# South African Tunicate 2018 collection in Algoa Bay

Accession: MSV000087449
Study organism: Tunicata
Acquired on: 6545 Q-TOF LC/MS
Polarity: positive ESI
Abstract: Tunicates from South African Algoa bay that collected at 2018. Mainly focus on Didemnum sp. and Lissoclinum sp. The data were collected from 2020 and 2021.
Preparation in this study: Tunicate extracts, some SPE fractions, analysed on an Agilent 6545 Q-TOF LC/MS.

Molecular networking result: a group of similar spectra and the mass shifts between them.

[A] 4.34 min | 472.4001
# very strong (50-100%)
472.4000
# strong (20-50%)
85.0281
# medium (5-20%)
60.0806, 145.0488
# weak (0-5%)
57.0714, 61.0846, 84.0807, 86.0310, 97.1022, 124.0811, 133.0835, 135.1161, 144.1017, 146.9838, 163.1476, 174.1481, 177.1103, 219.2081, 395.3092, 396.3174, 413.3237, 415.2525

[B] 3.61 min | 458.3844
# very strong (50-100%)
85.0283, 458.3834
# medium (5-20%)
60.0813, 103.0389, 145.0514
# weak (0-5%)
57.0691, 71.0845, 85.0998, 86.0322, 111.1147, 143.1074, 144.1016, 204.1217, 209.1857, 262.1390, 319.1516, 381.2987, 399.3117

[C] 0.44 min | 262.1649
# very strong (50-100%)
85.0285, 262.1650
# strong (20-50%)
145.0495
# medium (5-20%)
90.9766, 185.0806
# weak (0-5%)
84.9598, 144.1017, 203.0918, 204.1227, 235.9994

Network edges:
B to A: +14.0157, +CH2
C to B: +196.2195, +C14H28

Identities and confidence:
A: acylcarnitine; CAR 20:0;O; C27H53NO5; [M+H]+.
B: Fragments are those of a acylcarnitine. Mass fits CAR 19:0;O, C26H51NO5, as [M+H]+.
C: [M+H]+ of CAR 5:0;O, C12H23NO5 (rule-based lipid annotation).
